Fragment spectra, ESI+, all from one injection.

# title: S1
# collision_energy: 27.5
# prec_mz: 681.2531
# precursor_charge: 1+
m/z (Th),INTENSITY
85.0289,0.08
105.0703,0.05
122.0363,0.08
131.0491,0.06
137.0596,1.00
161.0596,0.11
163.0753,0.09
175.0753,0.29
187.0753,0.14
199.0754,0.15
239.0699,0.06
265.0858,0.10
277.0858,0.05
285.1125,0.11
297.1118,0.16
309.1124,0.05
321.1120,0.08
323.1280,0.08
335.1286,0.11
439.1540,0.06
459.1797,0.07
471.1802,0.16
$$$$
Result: Composition C36H41O13+; not identified further.
Peak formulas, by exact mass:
  85.0289 = C4H5O2+
  105.0703 = C8H9+
  131.0491 = C9H7O+
  137.0596 = C8H9O2+
  161.0596 = C10H9O2+
  163.0753 = C10H11O2+
  175.0753 = C11H11O2+
  187.0753 = C12H11O2+
  199.0754 = C13H11O2+
  239.0699 = C15H11O3+
  265.0858 = C17H13O3+
  277.0858 = C18H13O3+
  285.1125 = C17H17O4+
  297.1118 = C18H17O4+
  309.1124 = C19H17O4+
  321.1120 = C20H17O4+
  323.1280 = C20H19O4+
  335.1286 = C21H19O4+
  439.1540 = C28H23O5+
  471.1802 = C29H27O6+

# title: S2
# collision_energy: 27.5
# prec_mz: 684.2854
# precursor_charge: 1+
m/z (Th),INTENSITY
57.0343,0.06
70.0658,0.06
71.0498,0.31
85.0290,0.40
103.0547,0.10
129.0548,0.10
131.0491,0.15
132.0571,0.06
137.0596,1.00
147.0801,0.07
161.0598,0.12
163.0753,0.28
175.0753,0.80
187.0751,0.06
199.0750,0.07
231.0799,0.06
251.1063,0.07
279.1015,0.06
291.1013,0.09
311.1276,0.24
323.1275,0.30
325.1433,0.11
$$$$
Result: C32H46NO15+; most likely C32H42O15 as [M+NH4]+. No structure assigned. Likely class: 2-arylbenzofuran flavonoids.
Chance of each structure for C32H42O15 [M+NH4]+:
  6% COc1cc(C2Oc3c(OC)cc(C=CCOC4OC(COC5OC(C)C(O)C(O)C5O)C(O)C(O)C4O)cc3C2CO)ccc1O (in silico)
  4% COc1cc(C2Oc3c(OC)cc(C=CCOC4OC(CO)C(O)C(O)C4O)cc3C2COC2OC(C)C(O)C(O)C2O)ccc1O (in silico)
  90% none of these
Peak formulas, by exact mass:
  57.0343 = C3H5O+
  71.0498 = C4H7O+
  85.0290 = C4H5O2+
  103.0547 = C8H7+
  129.0548 = C6H9O3+
  131.0491 = C9H7O+
  137.0596 = C8H9O2+
  147.0801 = C10H11O+
  161.0598 = C10H9O2+
  163.0753 = C10H11O2+
  175.0753 = C11H11O2+
  187.0751 = C12H11O2+
  199.0750 = C13H11O2+
  231.0799 = C17H11O+
  251.1063 = C17H15O2+
  279.1015 = C18H15O3+
  291.1013 = C19H15O3+
  311.1276 = C19H19O4+
  323.1275 = C20H19O4+
  325.1433 = C20H21O4+

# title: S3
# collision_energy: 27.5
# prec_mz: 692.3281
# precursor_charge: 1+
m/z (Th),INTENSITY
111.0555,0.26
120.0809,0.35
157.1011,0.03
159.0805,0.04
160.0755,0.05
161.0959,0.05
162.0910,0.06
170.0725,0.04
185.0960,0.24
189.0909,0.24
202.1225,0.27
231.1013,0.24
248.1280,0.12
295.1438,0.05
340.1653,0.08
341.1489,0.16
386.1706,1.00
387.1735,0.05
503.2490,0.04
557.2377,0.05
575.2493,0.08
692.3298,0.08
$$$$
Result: Best formula C35H40F3N9O3 as [M+H]+; not identified further.
Peak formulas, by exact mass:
  111.0555 = C5H7N2O+
  120.0809 = C8H10N+
  160.0755 = C10H10NO+
  341.1489 = C12H18FN8O3+
  386.1706 = C23H24F2O3+•
  557.2377 = C32H31F2N4O3+
  692.3298 = precursor

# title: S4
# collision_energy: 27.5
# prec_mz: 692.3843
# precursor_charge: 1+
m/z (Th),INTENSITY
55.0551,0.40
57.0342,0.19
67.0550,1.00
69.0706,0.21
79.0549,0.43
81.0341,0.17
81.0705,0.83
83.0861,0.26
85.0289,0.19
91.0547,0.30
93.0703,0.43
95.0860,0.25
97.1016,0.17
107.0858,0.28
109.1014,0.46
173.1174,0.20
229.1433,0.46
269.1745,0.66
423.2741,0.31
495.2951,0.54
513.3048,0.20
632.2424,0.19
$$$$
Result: C33H58NO14+; most likely C33H54O14 as [M+NH4]+. No structure assigned.
Peak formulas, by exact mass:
  55.0551 = C4H7+
  57.0342 = C3H5O+
  67.0550 = C5H7+
  69.0706 = C5H9+
  79.0549 = C6H7+
  81.0341 = C5H5O+
  81.0705 = C6H9+
  83.0861 = C6H11+
  85.0289 = C4H5O2+
  91.0547 = C7H7+
  93.0703 = C7H9+
  95.0860 = C7H11+
  97.1016 = C7H13+
  107.0858 = C8H11+
  109.1014 = C8H13+
  173.1174 = C9H17O3+
  229.1433 = C12H21O4+
  269.1745 = C15H25O4+
  423.2741 = C24H39O6+
  495.2951 = C27H43O8+

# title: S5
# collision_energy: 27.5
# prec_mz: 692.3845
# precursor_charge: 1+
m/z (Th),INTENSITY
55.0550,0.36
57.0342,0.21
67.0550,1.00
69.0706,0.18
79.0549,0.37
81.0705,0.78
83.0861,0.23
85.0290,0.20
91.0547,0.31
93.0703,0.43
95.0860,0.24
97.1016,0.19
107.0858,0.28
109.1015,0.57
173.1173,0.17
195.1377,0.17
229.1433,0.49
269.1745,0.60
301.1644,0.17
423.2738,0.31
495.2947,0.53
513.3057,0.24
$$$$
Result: C33H58NO14+; most likely C33H54O14 as [M+NH4]+. No structure assigned.
Peak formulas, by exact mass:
  55.0550 = C4H7+
  57.0342 = C3H5O+
  67.0550 = C5H7+
  69.0706 = C5H9+
  79.0549 = C6H7+
  81.0705 = C6H9+
  83.0861 = C6H11+
  85.0290 = C4H5O2+
  91.0547 = C7H7+
  93.0703 = C7H9+
  95.0860 = C7H11+
  97.1016 = C7H13+
  107.0858 = C8H11+
  109.1015 = C8H13+
  173.1173 = C9H17O3+
  195.1377 = C12H19O2+
  229.1433 = C12H21O4+
  269.1745 = C15H25O4+
  301.1644 = C15H25O6+
  423.2738 = C24H39O6+
  513.3057 = C27H45O9+

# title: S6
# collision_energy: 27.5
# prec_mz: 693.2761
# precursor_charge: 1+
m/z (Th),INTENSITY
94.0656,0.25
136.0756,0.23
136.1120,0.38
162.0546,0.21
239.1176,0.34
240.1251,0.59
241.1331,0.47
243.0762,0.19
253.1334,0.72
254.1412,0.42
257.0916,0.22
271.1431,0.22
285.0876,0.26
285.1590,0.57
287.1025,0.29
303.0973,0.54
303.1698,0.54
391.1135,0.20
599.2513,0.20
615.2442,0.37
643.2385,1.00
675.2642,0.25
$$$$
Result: Formula C28H37FN10O10 ([M+H]+), rings plus double bonds: 15. No structure assigned.
Peak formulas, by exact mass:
  136.0756 = C8H10NO+
  136.1120 = C9H14N+
  271.1431 = C9H16FN8O+
  285.0876 = C15H13N2O4+
  285.1590 = C10H18FN8O+
  303.1698 = C10H20FN8O2+
  599.2513 = C26H32FN10O6+
  615.2442 = C26H32FN10O7+
  643.2385 = C27H32FN10O8+
  675.2642 = C28H36FN10O9+

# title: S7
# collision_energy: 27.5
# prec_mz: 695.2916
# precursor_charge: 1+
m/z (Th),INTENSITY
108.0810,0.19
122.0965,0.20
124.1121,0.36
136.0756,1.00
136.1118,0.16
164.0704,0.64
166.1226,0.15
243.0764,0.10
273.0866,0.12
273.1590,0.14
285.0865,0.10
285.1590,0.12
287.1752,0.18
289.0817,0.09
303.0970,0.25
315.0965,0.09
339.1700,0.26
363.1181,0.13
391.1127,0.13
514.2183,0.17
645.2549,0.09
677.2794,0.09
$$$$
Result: Formula only (level 4): C34H37F3N8O5, [M+H]+.
Peak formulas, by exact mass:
  108.0810 = C7H10N+
  122.0965 = C8H12N+
  124.1121 = C8H14N+
  136.0756 = C8H10NO+
  136.1118 = C9H14N+
  164.0704 = C9H10NO2+
  166.1226 = C10H16NO+
  645.2549 = C33H32F3N8O3+

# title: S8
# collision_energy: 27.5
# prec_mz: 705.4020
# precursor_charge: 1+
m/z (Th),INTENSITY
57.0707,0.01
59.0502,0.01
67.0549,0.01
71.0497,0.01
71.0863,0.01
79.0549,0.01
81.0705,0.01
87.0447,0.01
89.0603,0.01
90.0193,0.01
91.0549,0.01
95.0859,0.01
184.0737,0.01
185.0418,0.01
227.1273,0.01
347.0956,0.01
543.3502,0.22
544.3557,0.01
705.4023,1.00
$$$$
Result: C33H62NaO14+; most likely C33H62O14 as [M+Na]+. No structure assigned. Likely class: Glycerolipids.
Peak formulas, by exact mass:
  67.0549 = C5H7+
  71.0863 = C5H11+
  81.0705 = C6H9+
  185.0418 = C6H10NaO5+
  347.0956 = C12H20NaO10+
  543.3502 = C27H52NaO9+
  705.4023 = precursor

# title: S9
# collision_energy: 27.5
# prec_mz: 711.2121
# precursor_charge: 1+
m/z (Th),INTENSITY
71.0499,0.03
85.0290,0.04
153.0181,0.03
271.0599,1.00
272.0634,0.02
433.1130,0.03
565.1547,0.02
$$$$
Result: C32H39O18+; most likely C32H38O18 as [M+H]+. No structure assigned.
Chance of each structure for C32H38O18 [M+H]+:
  13% CC1OC(OC2C(Oc3cc(O)c4c(=O)cc(-c5ccc(O)cc5)oc4c3)OC(COC3OCC(O)C(O)C3O)C(O)C2O)C(O)C(O)C1O (in silico)
  10% CC1OC(OCC2OC(Oc3cc(O)c4c(=O)cc(-c5ccc(O)cc5)oc4c3)C(OC3OCC(O)C(O)C3O)C(O)C2O)C(O)C(O)C1O (in silico)
  77% none of these
Peak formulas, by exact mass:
  85.0290 = C4H5O2+
  271.0599 = C15H11O5+

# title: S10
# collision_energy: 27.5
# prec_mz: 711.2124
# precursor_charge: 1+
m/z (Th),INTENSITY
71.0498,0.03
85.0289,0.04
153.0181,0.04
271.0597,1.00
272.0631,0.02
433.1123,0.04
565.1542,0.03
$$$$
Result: C32H39O18+; most likely C32H38O18 as [M+H]+. No structure assigned. Likely class: Flavonoids.
Chance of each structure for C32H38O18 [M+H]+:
  13% CC1OC(OC2C(Oc3cc(O)c4c(=O)cc(-c5ccc(O)cc5)oc4c3)OC(COC3OCC(O)C(O)C3O)C(O)C2O)C(O)C(O)C1O (in silico)
  10% CC1OC(OCC2OC(Oc3cc(O)c4c(=O)cc(-c5ccc(O)cc5)oc4c3)C(OC3OCC(O)C(O)C3O)C(O)C2O)C(O)C(O)C1O (in silico)
  77% none of these
Peak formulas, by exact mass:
  271.0597 = C15H11O5+

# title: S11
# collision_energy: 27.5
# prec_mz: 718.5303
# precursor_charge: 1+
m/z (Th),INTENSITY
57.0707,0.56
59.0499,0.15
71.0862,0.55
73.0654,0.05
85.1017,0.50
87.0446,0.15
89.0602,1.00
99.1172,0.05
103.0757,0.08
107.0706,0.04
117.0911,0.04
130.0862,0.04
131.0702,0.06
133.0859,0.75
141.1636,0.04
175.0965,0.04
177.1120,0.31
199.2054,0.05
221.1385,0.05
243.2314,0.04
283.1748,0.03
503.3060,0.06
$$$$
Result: C35H76NO13+; most likely C35H72O13 as [M+NH4]+. No structure assigned. Likely class: Organooxygen compounds.
Chance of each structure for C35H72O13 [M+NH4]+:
  48% CCCCCCCCCCCOCCOCCOCCOCCOCCOCCOCCOCCOCCOCCOCCOCCO
  52% none of these
Peak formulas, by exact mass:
  57.0707 = C4H9+
  59.0499 = C3H7O+
  71.0862 = C5H11+
  73.0654 = C4H9O+
  85.1017 = C6H13+
  87.0446 = C4H7O2+
  89.0602 = C4H9O2+
  99.1172 = C7H15+
  103.0757 = C5H11O2+
  107.0706 = C4H11O3+
  117.0911 = C6H13O2+
  131.0702 = C6H11O3+
  133.0859 = C6H13O3+
  141.1636 = C10H21+
  175.0965 = C8H15O4+
  177.1120 = C8H17O4+
  199.2054 = C13H27O+
  221.1385 = C10H21O5+
  243.2314 = C15H31O2+
  503.3060 = C22H47O12+

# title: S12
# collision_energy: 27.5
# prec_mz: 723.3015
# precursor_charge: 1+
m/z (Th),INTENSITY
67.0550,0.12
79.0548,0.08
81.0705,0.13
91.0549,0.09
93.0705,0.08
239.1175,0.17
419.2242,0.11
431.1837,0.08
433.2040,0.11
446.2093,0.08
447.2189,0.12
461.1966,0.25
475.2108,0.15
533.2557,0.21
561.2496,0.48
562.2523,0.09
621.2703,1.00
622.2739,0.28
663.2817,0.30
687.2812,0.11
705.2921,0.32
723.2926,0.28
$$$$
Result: Formula only (level 4): C38H44F2N4O6S, [M+H]+.
Peak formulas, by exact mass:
  67.0550 = C5H7+
  81.0705 = C6H9+
  663.2817 = C36H41F2N4O4S+
  687.2812 = C38H41F2N4O4S+
  705.2921 = C38H43F2N4O5S+

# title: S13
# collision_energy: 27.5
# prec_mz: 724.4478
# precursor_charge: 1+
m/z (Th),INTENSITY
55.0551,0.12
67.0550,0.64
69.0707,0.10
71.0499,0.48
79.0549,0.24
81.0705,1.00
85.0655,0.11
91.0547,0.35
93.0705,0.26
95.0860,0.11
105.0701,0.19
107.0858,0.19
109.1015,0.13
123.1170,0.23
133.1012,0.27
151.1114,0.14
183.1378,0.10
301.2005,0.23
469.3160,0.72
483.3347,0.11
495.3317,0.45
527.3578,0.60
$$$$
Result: C35H66NO14+; most likely C35H62O14 as [M+NH4]+. No structure assigned.
Peak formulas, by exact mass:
  55.0551 = C4H7+
  67.0550 = C5H7+
  69.0707 = C5H9+
  71.0499 = C4H7O+
  79.0549 = C6H7+
  81.0705 = C6H9+
  85.0655 = C5H9O+
  91.0547 = C7H7+
  93.0705 = C7H9+
  95.0860 = C7H11+
  105.0701 = C8H9+
  107.0858 = C8H11+
  109.1015 = C8H13+
  123.1170 = C9H15+
  133.1012 = C10H13+
  151.1114 = C10H15O+
  183.1378 = C11H19O2+
  469.3160 = C26H45O7+
  527.3578 = C29H51O8+

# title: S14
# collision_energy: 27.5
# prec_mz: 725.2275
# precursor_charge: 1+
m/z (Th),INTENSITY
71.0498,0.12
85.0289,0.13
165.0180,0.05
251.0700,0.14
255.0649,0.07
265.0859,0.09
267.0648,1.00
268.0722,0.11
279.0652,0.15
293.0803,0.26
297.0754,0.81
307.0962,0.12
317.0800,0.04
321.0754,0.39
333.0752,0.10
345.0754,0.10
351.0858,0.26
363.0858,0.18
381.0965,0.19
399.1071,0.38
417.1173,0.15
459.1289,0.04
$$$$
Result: C33H41O18+; most likely C33H40O18 as [M+H]+. No structure assigned. Likely class: Flavonoids.
Peak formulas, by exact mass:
  71.0498 = C4H7O+
  85.0289 = C4H5O2+
  165.0180 = C8H5O4+
  251.0700 = C16H11O3+
  255.0649 = C15H11O4+
  265.0859 = C17H13O3+
  267.0648 = C16H11O4+
  279.0652 = C17H11O4+
  297.0754 = C17H13O5+
  307.0962 = C19H15O4+
  345.0754 = C21H13O5+
  381.0965 = C21H17O7+
  399.1071 = C21H19O8+

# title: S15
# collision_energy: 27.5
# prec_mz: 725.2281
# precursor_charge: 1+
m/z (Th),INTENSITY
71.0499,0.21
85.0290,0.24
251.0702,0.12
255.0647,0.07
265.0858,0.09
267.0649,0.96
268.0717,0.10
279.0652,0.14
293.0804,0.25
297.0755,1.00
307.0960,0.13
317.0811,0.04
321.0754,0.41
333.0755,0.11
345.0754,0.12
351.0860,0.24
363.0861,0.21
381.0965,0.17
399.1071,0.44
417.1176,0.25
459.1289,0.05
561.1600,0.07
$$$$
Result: C33H41O18+; most likely C33H40O18 as [M+H]+. No structure assigned. Likely class: Flavonoids.
Peak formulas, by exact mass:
  71.0499 = C4H7O+
  85.0290 = C4H5O2+
  251.0702 = C16H11O3+
  255.0647 = C15H11O4+
  265.0858 = C17H13O3+
  267.0649 = C16H11O4+
  279.0652 = C17H11O4+
  297.0755 = C17H13O5+
  333.0755 = C20H13O5+
  345.0754 = C21H13O5+
  351.0860 = C20H15O6+
  363.0861 = C21H15O6+
  381.0965 = C21H17O7+
  399.1071 = C21H19O8+
  417.1176 = C21H21O9+
  459.1289 = C23H23O10+
  561.1600 = C27H29O13+

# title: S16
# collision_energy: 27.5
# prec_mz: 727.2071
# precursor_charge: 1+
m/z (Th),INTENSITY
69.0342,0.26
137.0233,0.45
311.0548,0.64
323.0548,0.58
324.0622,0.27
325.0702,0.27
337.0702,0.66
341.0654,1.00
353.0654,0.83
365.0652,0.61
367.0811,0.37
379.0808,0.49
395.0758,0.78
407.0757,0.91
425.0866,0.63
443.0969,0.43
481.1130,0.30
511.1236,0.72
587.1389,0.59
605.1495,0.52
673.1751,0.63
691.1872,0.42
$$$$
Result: C32H39O19+; most likely C32H38O19 as [M+H]+. No structure assigned. Likely class: Flavonoids.
Peak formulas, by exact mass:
  69.0342 = C4H5O+
  137.0233 = C7H5O3+
  311.0548 = C17H11O6+
  323.0548 = C18H11O6+
  341.0654 = C18H13O7+
  353.0654 = C19H13O7+
  367.0811 = C20H15O7+
  395.0758 = C21H15O8+
  425.0866 = C22H17O9+
  443.0969 = C22H19O10+
  605.1495 = C28H29O15+
  691.1872 = C32H35O17+

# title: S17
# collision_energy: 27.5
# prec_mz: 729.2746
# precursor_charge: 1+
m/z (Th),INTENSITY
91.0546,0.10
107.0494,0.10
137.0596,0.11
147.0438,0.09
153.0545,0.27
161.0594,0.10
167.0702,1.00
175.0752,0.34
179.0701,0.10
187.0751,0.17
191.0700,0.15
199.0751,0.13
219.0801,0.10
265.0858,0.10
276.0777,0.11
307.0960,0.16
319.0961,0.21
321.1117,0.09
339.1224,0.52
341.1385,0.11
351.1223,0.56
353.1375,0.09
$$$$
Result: Composition C37H45O15+; not identified further.
Peak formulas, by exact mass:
  91.0546 = C7H7+
  107.0494 = C7H7O+
  137.0596 = C8H9O2+
  147.0438 = C9H7O2+
  153.0545 = C8H9O3+
  161.0594 = C10H9O2+
  167.0702 = C9H11O3+
  175.0752 = C11H11O2+
  179.0701 = C10H11O3+
  187.0751 = C12H11O2+
  191.0700 = C11H11O3+
  199.0751 = C13H11O2+
  219.0801 = C16H11O+
  265.0858 = C17H13O3+
  276.0777 = C18H12O3+•
  339.1224 = C20H19O5+
  341.1385 = C20H21O5+

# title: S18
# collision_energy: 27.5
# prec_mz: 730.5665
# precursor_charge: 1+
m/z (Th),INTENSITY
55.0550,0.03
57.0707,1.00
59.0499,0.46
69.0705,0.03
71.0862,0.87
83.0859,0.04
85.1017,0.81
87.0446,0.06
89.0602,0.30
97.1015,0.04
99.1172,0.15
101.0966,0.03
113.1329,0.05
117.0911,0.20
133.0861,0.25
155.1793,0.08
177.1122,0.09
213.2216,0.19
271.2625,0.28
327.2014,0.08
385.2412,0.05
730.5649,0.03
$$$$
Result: C37H80NO12+; most likely C37H76O12 as [M+NH4]+. No structure assigned.
Chance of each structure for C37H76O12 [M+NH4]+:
  12% CCCCCCCCCCCCOCC(C)OCC(C)OCC(C)OCCOCCOCCOCCOCCOCCOCCOCCO (in silico)
  6% CCCCCCCCCCCCCCCOCCOCCOCCOCCOCCOCCOCCOCCOCCOCCOCCO
  82% none of these
Peak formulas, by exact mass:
  57.0707 = C4H9+
  59.0499 = C3H7O+
  71.0862 = C5H11+
  85.1017 = C6H13+
  87.0446 = C4H7O2+
  89.0602 = C4H9O2+
  99.1172 = C7H15+
  113.1329 = C8H17+
  117.0911 = C6H13O2+
  133.0861 = C6H13O3+
  155.1793 = C11H23+
  177.1122 = C8H17O4+
  213.2216 = C14H29O+
  327.2014 = C14H31O8+
  730.5649 = precursor

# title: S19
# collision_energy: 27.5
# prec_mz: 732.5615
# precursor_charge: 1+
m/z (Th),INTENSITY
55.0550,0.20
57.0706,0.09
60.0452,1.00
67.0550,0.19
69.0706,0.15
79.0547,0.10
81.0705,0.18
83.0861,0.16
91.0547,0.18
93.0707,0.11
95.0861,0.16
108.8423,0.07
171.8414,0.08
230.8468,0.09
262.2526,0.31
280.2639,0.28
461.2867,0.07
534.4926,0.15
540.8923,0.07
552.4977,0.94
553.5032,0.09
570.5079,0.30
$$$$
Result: C40H78NO10+; most likely C40H77NO10 as [M+H]+. No structure assigned. Likely class: Sphingolipids.
Peak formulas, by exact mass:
  55.0550 = C4H7+
  57.0706 = C4H9+
  60.0452 = C2H6NO+
  67.0550 = C5H7+
  69.0706 = C5H9+
  79.0547 = C6H7+
  81.0705 = C6H9+
  83.0861 = C6H11+
  91.0547 = C7H7+
  93.0707 = C7H9+
  95.0861 = C7H11+
  262.2526 = C18H32N+
  280.2639 = C18H34NO+

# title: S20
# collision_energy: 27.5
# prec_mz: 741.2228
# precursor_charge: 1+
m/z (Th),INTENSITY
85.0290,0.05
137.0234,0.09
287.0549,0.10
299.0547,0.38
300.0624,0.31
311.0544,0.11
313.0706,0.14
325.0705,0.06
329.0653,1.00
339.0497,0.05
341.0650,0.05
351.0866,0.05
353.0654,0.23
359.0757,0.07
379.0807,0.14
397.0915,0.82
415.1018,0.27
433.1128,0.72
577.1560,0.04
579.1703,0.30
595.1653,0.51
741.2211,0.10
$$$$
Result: C33H41O19+; most likely C33H40O19 as [M+H]+. No structure assigned. Likely class: Flavonoids.
Peak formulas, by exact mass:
  85.0290 = C4H5O2+
  137.0234 = C7H5O3+
  287.0549 = C15H11O6+
  299.0547 = C16H11O6+
  313.0706 = C17H13O6+
  325.0705 = C18H13O6+
  329.0653 = C17H13O7+
  339.0497 = C18H11O7+
  351.0866 = C20H15O6+
  353.0654 = C19H13O7+
  397.0915 = C21H17O8+
  433.1128 = C21H21O10+
  577.1560 = C27H29O14+
  579.1703 = C27H31O14+
  595.1653 = C27H31O15+
  741.2211 = precursor

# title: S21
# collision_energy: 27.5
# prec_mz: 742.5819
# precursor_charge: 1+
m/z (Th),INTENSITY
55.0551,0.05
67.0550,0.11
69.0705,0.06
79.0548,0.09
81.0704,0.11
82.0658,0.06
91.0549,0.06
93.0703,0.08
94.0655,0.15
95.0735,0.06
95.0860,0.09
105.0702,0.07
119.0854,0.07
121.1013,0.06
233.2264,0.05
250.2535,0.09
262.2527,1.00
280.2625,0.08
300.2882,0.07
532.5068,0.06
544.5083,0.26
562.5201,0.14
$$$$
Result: C42H80NO9+; most likely C42H79NO9 as [M+H]+. No structure assigned. Likely class: Sphingolipids.
Peak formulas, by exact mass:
  55.0551 = C4H7+
  67.0550 = C5H7+
  69.0705 = C5H9+
  79.0548 = C6H7+
  81.0704 = C6H9+
  82.0658 = C5H8N+
  91.0549 = C7H7+
  93.0703 = C7H9+
  94.0655 = C6H8N+
  95.0860 = C7H11+
  105.0702 = C8H9+
  119.0854 = C9H11+
  121.1013 = C9H13+
  233.2264 = C17H29+
  250.2535 = C17H32N+
  262.2527 = C18H32N+
  544.5083 = C36H66NO2+
  562.5201 = C36H68NO3+

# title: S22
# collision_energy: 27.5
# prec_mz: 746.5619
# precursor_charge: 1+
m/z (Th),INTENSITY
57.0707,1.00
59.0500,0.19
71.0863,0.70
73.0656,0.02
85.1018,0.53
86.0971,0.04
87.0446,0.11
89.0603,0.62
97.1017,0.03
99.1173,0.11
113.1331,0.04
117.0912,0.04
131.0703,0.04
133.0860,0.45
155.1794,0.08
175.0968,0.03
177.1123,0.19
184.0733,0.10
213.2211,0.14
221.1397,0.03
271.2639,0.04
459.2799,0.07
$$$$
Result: C37H80NO13+; most likely C37H76O13 as [M+NH4]+. No structure assigned. Likely class: Organooxygen compounds.
Chance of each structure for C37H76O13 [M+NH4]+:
  16% CCCCCCCCOCC(C)OCC(C)OCC(C)OCC(C)OCC(C)OCCOCCOCCOCCOCCOCCOCCO (in silico)
  3% CCCCCCCCCCCCCOCCOCCOCCOCCOCCOCCOCCOCCOCCOCCOCCOCCO
  81% none of these
Peak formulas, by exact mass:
  57.0707 = C4H9+
  59.0500 = C3H7O+
  71.0863 = C5H11+
  85.1018 = C6H13+
  87.0446 = C4H7O2+
  89.0603 = C4H9O2+
  99.1173 = C7H15+
  113.1331 = C8H17+
  117.0912 = C6H13O2+
  133.0860 = C6H13O3+
  155.1794 = C11H23+
  177.1123 = C8H17O4+
  213.2211 = C14H29O+
  271.2639 = C17H35O2+
  459.2799 = C20H43O11+

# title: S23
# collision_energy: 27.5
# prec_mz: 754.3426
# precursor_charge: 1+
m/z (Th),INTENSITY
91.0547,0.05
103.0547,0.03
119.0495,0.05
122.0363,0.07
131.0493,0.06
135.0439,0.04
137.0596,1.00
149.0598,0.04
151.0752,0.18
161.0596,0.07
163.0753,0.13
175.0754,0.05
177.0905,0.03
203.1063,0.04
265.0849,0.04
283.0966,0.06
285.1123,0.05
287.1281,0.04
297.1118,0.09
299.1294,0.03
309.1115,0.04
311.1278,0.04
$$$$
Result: C40H52NO13+; most likely C40H48O13 as [M+NH4]+. No structure assigned.
Peak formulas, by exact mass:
  91.0547 = C7H7+
  119.0495 = C8H7O+
  131.0493 = C9H7O+
  137.0596 = C8H9O2+
  149.0598 = C9H9O2+
  151.0752 = C9H11O2+
  161.0596 = C10H9O2+
  163.0753 = C10H11O2+
  175.0754 = C11H11O2+
  283.0966 = C17H15O4+
  285.1123 = C17H17O4+
  297.1118 = C18H17O4+

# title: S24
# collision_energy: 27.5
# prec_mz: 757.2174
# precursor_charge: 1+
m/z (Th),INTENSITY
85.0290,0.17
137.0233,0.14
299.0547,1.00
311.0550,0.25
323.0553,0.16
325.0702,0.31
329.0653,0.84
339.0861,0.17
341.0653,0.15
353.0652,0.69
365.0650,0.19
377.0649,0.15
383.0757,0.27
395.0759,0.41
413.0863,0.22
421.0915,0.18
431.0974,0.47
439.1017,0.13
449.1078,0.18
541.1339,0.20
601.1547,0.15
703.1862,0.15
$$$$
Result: Composition C33H41O20+; not identified further. Likely class: Flavonoids.
Peak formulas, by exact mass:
  85.0290 = C4H5O2+
  137.0233 = C7H5O3+
  299.0547 = C16H11O6+
  311.0550 = C17H11O6+
  323.0553 = C18H11O6+
  329.0653 = C17H13O7+
  339.0861 = C19H15O6+
  341.0653 = C18H13O7+
  395.0759 = C21H15O8+
  431.0974 = C21H19O10+
  449.1078 = C21H21O11+

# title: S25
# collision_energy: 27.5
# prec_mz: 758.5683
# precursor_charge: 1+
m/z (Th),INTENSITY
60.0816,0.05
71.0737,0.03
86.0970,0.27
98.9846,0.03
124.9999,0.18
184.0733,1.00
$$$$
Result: phosphatidylcholine; PC 34:2; C42H80NO8P; [M+H]+. Sum composition; the individual chains are not resolved.
Peak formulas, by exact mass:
  60.0816 = C3H10N+
  86.0970 = C5H12N+
  124.9999 = C2H6O4P+
  184.0733 = C5H15NO4P+

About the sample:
Organism listed for the study: Passiflora edulis
Instrument: Q Exactive
Study: Reference metabolome of Passiflora edulis, several tissues, redundant spectra removed
